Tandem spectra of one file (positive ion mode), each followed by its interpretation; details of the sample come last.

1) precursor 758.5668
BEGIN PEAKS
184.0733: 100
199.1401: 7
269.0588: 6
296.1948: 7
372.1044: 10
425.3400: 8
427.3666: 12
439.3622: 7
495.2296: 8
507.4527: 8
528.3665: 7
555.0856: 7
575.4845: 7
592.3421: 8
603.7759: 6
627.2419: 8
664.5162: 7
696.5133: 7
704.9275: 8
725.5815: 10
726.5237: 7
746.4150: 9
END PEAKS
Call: phosphatidylcholine; PC 34:2; C42H80NO8P; [M+H]+. Retention time: 441 s.
Fragment ions: 575.4845 = C40H63O2+ (loss of C2H18NO6P); 528.3665 = C25H55NO8P+; 507.4527 = C29H64O4P+; 425.3400 = C22H50O5P+; 184.0733 = C5H15NO4P+

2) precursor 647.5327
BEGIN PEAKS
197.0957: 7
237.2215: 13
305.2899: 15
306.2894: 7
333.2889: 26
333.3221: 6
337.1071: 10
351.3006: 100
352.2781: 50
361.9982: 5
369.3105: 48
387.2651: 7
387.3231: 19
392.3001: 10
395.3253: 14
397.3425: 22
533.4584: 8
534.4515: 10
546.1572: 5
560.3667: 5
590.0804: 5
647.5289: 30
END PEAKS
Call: C37H72N2NaO5+; most likely C37H72N2O5 as [M+Na]+. No structure assigned. This ion alone may not settle the call. Retention time: 455 s.
Fragment ions: 647.5289 = precursor; 534.4515 = C33H60NO4+ (loss of C4H12NNaO); 533.4584 = C34H61O4+ (loss of C3H11N2NaO); 369.3105 = C21H41N2O3+; 237.2215 = C16H29O+; 197.0957 = C14H13O+

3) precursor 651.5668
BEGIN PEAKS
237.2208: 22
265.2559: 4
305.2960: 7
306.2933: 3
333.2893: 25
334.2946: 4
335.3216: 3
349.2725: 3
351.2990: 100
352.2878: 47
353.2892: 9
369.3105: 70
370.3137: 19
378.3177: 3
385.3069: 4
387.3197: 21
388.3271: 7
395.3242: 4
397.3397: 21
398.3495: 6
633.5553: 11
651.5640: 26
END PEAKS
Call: C39H75N2O5+; most likely C39H74N2O5 as [M+H]+. No structure assigned. Retention time: 460 s.
Fragment ions: 651.5640 = precursor; 633.5553 = C39H73N2O4+ (loss of H2O); 387.3197 = C21H43N2O4+; 385.3069 = C21H41N2O4+; 369.3105 = C21H41N2O3+; 352.2878 = C24H36N2+•; 351.2990 = C21H39N2O2+; 333.2893 = C21H37N2O+; 305.2960 = C20H37N2+; 237.2208 = C16H29O+
Possible structures for C39H74N2O5 [M+H]+ (probability): CCCCCCCCC=CCCCCCCCC(=O)OC(CCCCCCCCCCCCC)CC(=O)NC(CCCN)C(=O)O (in silico): 0.08; CCCCCCCCC=CCCCCCCCC(=O)OC(CCCCCCCC)CCCCCCC(=O)NC(CCCN)C(=O)O: 0.07; other: 0.85

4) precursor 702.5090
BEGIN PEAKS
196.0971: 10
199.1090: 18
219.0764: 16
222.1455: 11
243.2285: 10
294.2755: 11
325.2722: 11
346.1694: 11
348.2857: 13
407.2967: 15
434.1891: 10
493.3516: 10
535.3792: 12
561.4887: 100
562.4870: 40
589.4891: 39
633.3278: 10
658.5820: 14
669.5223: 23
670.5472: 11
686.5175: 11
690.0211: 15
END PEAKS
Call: Level 3: PE 33:2 | C38H72NO8P | [M+H]+. Sum composition; the individual chains are not resolved. Retention time: 464 s.
Fragment ions: 561.4887 = C36H65O4+ (loss of C2H8NO4P); 346.1694 = C20H27O3P+•; 325.2722 = C20H37O3+; 199.1090 = C7H20O4P+; 196.0971 = C10H14NO3+

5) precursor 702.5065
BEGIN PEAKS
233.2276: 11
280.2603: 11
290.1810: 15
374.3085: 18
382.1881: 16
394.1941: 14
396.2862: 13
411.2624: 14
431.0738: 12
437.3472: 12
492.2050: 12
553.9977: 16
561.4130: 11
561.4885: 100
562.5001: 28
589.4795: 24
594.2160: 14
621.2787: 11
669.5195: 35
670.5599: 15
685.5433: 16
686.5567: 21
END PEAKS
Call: Level 3: PE 33:2 | C38H72NO8P | [M+H]+. Retention time: 464 s.
Fragment ions: 589.4795 = C37H65O5+ (loss of CH8NO3P); 561.4885 = C36H65O4+ (loss of C2H8NO4P); 396.2862 = C19H43NO5P+

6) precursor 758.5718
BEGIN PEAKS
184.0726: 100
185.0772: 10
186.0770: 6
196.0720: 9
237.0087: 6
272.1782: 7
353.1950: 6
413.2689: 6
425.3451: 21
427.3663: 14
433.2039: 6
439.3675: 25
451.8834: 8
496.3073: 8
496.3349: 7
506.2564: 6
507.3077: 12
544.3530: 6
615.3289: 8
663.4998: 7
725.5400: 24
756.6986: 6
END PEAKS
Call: Fragments are those of a phosphatidylcholine. Mass fits PC 34:2, C42H80NO8P, as [M+H]+. Only the total of carbons and double bonds is known. Retention time: 469 s.
Fragment ions: 507.3077 = C25H48O8P+; 413.2689 = C26H37O4+; 184.0726 = C5H15NO4P+

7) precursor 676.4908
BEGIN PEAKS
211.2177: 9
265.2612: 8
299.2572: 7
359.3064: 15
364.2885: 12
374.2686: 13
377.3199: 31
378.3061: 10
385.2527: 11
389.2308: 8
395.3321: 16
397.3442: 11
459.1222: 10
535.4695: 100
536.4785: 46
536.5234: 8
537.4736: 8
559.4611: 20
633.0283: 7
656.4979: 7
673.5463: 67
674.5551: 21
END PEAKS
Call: [M+H]+ of PE 31:1, C36H70NO8P (rule-based lipid annotation). Retention time: 472 s.
Fragment ions: 559.4611 = C35H61NO4+•; 536.4785 = C30H67NO4P+ (loss of C6H4O4); 535.4695 = C34H63O4+ (loss of C2H8NO4P); 389.2308 = C16H38O8P+; 299.2572 = C18H35O3+

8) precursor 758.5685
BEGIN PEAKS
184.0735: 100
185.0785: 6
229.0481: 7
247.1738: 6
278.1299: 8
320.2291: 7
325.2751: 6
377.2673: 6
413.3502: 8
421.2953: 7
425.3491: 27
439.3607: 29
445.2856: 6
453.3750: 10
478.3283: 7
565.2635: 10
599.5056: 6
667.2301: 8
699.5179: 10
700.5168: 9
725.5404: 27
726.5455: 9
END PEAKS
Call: phosphatidylcholine; PC 34:2; C42H80NO8P; [M+H]+. Only the total of carbons and double bonds is known. Retention time: 473 s.
Fragment ions: 699.5179 = C39H74NO7P+•; 599.5056 = C39H67O4+ (loss of C3H14NO4P); 478.3283 = C24H49NO6P+; 421.2953 = C25H41O5+; 377.2673 = C23H37O4+; 184.0735 = C5H15NO4P+

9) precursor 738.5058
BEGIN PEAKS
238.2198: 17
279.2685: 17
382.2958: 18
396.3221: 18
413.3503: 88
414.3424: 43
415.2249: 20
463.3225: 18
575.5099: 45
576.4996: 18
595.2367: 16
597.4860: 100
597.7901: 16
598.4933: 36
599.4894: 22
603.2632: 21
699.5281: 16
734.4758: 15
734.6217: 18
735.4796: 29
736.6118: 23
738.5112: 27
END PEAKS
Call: PE 36:5, C41H72NO8P, [M+H]+; phosphatidylethanolamine by its class-specific fragments. Only the total of carbons and double bonds is known. Retention time: 486 s.
Fragment ions: 738.5112 = precursor; 598.4933 = C35H69NO4P+ (loss of C6H4O4); 597.4860 = C39H65O4+ (loss of C2H8NO4P); 576.4996 = C36H66NO4+ (loss of C5H7O4P); 463.3225 = C27H46NO3P+•; 415.2249 = C21H36O6P+; 396.3221 = C20H47NO4P+; 382.2958 = C22H40NO4+; 279.2685 = C19H35O+

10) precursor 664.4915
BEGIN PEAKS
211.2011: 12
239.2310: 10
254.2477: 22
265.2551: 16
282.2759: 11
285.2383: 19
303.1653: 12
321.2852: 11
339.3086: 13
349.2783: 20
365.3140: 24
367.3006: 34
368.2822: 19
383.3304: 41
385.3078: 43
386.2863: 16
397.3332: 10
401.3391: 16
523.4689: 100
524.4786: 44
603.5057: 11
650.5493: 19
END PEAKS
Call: PE 30:0, C35H70NO8P, [M+H]+; phosphatidylethanolamine by its class-specific fragments. Only the total of carbons and double bonds is known. Retention time: 515 s.
Fragment ions: 254.2477 = C16H32NO+

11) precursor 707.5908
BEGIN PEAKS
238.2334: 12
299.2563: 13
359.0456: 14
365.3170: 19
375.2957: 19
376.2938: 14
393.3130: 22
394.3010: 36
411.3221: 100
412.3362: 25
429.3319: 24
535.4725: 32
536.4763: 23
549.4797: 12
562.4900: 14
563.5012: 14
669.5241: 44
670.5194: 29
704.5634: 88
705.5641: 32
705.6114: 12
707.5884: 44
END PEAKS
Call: No confident match or formula. Retention time: 516 s.

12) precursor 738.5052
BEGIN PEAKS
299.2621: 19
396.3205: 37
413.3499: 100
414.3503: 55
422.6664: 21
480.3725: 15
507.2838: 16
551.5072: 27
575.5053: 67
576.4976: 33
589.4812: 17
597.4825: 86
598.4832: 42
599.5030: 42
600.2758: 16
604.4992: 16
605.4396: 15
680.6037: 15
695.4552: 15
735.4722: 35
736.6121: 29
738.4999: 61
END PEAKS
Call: Lipid: PE 36:5 (C41H72NO8P, [M+H]+). Only the total of carbons and double bonds is known. Retention time: 523 s.
Fragment ions: 738.4999 = precursor; 604.4992 = C38H69O3P+•; 599.5030 = C39H67O4+ (loss of C2H6NO4P); 589.4812 = C37H65O5+ (loss of C4H8NO3P); 576.4976 = C36H66NO4+ (loss of C5H7O4P); 551.5072 = C38H65NO+•; 480.3725 = C29H53O3P+•

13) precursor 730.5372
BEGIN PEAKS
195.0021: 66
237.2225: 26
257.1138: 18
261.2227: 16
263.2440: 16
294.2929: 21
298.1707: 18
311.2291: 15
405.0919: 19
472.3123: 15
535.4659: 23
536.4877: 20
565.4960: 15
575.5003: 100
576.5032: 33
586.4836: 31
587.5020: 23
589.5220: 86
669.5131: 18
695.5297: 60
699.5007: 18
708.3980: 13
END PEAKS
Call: PE 35:2, C40H76NO8P, [M+H]+; phosphatidylethanolamine by its class-specific fragments. Retention time: 540 s.
Fragment ions: 587.5020 = C38H67O4+ (loss of C2H10NO4P); 586.4836 = C37H64NO4+ (loss of C3H13O4P); 575.5003 = C37H67O4+ (loss of C3H10NO4P); 257.1138 = C9H22O6P+

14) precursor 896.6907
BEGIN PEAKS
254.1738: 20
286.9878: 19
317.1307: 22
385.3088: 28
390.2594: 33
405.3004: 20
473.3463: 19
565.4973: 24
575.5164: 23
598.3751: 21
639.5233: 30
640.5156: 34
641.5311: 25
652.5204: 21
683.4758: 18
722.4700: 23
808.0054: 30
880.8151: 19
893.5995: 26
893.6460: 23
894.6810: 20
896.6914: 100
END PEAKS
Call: No annotation. Retention time: 542 s.

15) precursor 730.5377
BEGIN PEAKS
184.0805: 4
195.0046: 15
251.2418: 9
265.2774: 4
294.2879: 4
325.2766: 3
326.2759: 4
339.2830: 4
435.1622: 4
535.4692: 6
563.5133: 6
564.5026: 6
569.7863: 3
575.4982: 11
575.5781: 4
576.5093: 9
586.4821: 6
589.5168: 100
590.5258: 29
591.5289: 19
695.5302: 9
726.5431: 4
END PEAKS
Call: PE 35:2, C40H76NO8P, [M+H]+; phosphatidylethanolamine by its class-specific fragments. Retention time: 543 s.
Fragment ions: 590.5258 = C34H73NO4P+ (loss of C6H4O4); 589.5168 = C38H69O4+ (loss of C2H8NO4P); 586.4821 = C37H64NO4+ (loss of C3H13O4P); 576.5093 = C33H71NO4P+ (loss of C7H6O4); 563.5133 = C33H72O4P+ (loss of C7H5NO4); 535.4692 = C34H63O4+ (loss of C6H14NO4P); 195.0046 = C5H8O6P+

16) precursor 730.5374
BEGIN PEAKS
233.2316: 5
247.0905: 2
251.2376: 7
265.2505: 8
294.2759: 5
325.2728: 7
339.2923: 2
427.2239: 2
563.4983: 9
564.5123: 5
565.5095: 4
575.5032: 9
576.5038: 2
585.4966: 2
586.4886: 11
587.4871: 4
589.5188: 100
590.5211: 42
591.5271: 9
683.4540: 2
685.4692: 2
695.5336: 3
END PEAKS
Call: phosphatidylethanolamine; PE 35:2; C40H76NO8P; [M+H]+. Retention time: 548 s.
Fragment ions: 589.5188 = C38H69O4+ (loss of C2H8NO4P); 575.5032 = C37H67O4+ (loss of C3H10NO4P); 325.2728 = C20H37O3+; 251.2376 = C17H31O+

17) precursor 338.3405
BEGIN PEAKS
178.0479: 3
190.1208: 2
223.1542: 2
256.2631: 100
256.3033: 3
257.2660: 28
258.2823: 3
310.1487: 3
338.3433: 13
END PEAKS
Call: C22H44NO+; most likely C22H43NO as [M+H]+. No structure assigned. Retention time: 548 s.
Fragment ions: 338.3433 = precursor; 256.2631 = C16H34NO+ (loss of C6H10)
Possible structures for C22H43NO [M+H]+ (probability): N-cyclohexylhexadecanamide, CCCCCCCCCCCCCCCC(=O)NC1CCCCC1: 0.34; other: 0.66

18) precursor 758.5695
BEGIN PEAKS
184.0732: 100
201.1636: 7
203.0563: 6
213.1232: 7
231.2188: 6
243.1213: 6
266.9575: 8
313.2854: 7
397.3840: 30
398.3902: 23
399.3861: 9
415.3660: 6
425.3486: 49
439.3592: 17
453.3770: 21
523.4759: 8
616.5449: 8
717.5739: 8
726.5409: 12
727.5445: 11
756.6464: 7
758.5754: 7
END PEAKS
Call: Fragments are those of a phosphatidylcholine. Mass fits PC 34:2, C42H80NO8P, as [M+H]+. Retention time: 565 s.
Fragment ions: 758.5754 = precursor; 726.5409 = C41H77NO7P+ (loss of CH4O); 616.5449 = C36H75NO4P+ (loss of C6H6O4); 397.3840 = C29H49+; 243.1213 = C12H19O5+; 201.1636 = C15H21+; 184.0732 = C5H15NO4P+

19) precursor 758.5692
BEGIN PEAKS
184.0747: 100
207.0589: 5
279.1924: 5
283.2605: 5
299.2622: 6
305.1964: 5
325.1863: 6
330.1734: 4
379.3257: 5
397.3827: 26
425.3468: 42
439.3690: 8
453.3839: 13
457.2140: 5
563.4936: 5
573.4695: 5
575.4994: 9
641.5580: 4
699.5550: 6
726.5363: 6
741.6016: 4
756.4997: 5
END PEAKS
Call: C42H81NO8P+; most likely C42H80NO8P as [M+H]+. No structure assigned. Retention time: 571 s.
Fragment ions: 397.3827 = C29H49+; 184.0747 = C12H10NO+

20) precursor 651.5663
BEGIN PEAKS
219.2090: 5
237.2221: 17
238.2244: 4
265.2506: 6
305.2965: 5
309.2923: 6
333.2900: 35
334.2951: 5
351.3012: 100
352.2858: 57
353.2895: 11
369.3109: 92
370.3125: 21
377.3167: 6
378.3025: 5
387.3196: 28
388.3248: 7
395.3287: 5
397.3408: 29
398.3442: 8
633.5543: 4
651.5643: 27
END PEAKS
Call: C39H75N2O5+; most likely C39H74N2O5 as [M+H]+. No structure assigned. Retention time: 572 s.
Fragment ions: 651.5643 = precursor; 633.5543 = C39H73N2O4+ (loss of H2O); 397.3408 = C23H45N2O3+; 387.3196 = C21H43N2O4+; 377.3167 = C23H41N2O2+; 369.3109 = C21H41N2O3+; 352.2858 = C21H38NO3+; 351.3012 = C21H39N2O2+; 333.2900 = C21H37N2O+; 237.2221 = C16H29O+
Possible structures for C39H74N2O5 [M+H]+ (probability): CCCCCCCCC=CCCCCCCCC(=O)OC(CCCCCCCCCCCCC)CC(=O)NC(CCCN)C(=O)O (in silico): 0.08; CCCCCCCCC=CCCCCCCCC(=O)OC(CCCCCCCC)CCCCCCC(=O)NC(CCCN)C(=O)O: 0.07; other: 0.85

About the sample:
Mass spectrometer: maXis
Study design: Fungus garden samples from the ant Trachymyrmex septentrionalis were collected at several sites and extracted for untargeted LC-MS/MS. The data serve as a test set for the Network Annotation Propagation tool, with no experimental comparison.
Method: C18 reversed phase, ESI, maXis Q-TOF
Run type: blank
Project: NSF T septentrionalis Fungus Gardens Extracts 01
